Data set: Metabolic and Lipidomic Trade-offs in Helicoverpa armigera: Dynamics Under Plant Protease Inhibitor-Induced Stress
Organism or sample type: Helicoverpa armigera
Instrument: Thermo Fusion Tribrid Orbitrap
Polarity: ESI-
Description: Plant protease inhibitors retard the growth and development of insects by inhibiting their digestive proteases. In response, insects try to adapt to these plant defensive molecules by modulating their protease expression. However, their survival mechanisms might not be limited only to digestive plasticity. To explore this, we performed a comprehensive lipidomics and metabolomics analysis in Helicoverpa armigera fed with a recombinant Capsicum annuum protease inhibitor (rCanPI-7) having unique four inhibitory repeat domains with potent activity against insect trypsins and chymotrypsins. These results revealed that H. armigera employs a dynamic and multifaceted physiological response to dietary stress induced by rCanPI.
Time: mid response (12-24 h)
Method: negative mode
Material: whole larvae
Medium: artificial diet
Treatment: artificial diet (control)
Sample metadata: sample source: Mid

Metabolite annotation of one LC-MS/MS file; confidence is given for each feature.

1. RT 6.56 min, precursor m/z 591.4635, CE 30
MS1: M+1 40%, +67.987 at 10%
Very strong, >50%:
295.228 [C18H31O3-] 591.463 [precursor]
Strong, 15-50%:
112.985 573.453 [C36H61O5-]
Medium, 4-15%:
247.230 264.921 277.218 [C18H29O2-] 300.221 465.723
Interpretation: The ion is C36H63O6-.

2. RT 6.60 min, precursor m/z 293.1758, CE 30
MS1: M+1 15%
Very strong, >50%:
221.155 [C14H21O2-] 236.105 [C13H16O4-•]
Strong, 15-50%:
220.147 [C14H20O2-•]
Medium, 4-15%:
89.024 [C3H5O3-]
Weak, <4%:
192.115 293.179 [precursor]
Interpretation: Formula only (level 4): ion C17H25O4-; adduct uncertain.

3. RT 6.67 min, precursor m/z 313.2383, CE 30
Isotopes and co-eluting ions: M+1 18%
Very strong, >50%:
183.139 [C11H19O2-] 201.113 [C10H17O4-] 313.238 [precursor]
Strong, 15-50%:
75.008 [C2H3O3-] 129.092 [C7H13O2-] 171.102 [C9H15O3-] 255.233 [C16H31O2-] 277.217 [C18H29O2-] 295.228 [C18H31O3-]
Medium, 4-15%:
96.939 175.121
Interpretation: The ion is C18H33O4-.

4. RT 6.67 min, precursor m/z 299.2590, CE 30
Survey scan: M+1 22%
Very strong, >50%:
253.254 [C17H33O-] 299.259 [precursor]
Medium, 4-15%:
94.925 120.069 190.868 249.006
Weak, <4%:
113.960 132.144
Interpretation: The ion is C18H35O3-.

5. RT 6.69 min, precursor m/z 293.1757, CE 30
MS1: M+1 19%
Very strong, >50%:
221.155 [C14H21O2-] 236.105 [C13H16O4-•]
Strong, 15-50%:
220.147 [C14H20O2-•]
Medium, 4-15%:
89.024 [C3H5O3-] 192.115
Weak, <4%:
218.095 293.179 [precursor]
Interpretation: Precursor ion composition C17H25O4-; no structure assigned.

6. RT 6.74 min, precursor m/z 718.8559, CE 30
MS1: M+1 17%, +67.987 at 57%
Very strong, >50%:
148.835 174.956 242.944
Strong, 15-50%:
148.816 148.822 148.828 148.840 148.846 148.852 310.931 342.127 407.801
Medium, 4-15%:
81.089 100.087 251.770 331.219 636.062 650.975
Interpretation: Not annotated.

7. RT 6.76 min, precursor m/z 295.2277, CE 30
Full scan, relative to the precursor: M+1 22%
Very strong, >50%:
295.228 [precursor]
Strong, 15-50%:
130.983 158.978 277.218 [C18H29O2-]
Medium, 4-15%:
85.030 [C4H5O2-] 171.102 [C9H15O3-] 173.180 191.131 195.139 [C12H19O2-] 251.202 [C16H27O2-] 283.175
Interpretation: The ion is C18H31O3-. Likely class: Fatty Acyls.

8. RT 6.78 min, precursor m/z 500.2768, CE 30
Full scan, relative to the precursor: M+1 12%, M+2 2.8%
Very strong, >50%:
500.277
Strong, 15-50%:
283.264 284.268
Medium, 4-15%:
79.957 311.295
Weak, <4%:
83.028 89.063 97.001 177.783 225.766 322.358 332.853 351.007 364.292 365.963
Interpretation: Not annotated.

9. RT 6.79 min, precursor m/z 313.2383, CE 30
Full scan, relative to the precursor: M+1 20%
Very strong, >50%:
201.113 [C10H17O4-] 313.239 [precursor]
Strong, 15-50%:
75.008 [C2H3O3-] 129.092 [C7H13O2-] 183.139 [C11H19O2-] 255.233 [C16H31O2-] 295.228 [C18H31O3-]
Medium, 4-15%:
99.081 [C6H11O-] 125.097 [C8H13O-] 171.102 [C9H15O3-] 176.910 242.769 271.905 277.218 [C18H29O2-]
Interpretation: The ion is C18H33O4-.

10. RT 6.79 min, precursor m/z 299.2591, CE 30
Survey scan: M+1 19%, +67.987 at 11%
Very strong, >50%:
253.254 [C17H33O-] 299.259 [precursor]
Medium, 4-15%:
94.925
Weak, <4%:
116.894 152.091 174.226 251.238 281.249
Interpretation: The ion is C18H35O3-.

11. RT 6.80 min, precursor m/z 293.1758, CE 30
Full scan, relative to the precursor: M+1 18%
Very strong, >50%:
221.155 [C14H21O2-] 236.105 [C13H16O4-•]
Strong, 15-50%:
220.147 [C14H20O2-•]
Weak, <4%:
89.024 192.116 218.096
Interpretation: Formula only (level 4): ion C17H25O4-; adduct uncertain.

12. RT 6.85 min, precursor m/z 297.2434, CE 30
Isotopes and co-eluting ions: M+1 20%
Very strong, >50%:
297.243 [precursor]
Strong, 15-50%:
279.233 [C18H31O2-]
Medium, 4-15%:
92.928 102.957 183.139 [C11H19O2-]
Interpretation: The ion is C18H33O3-.
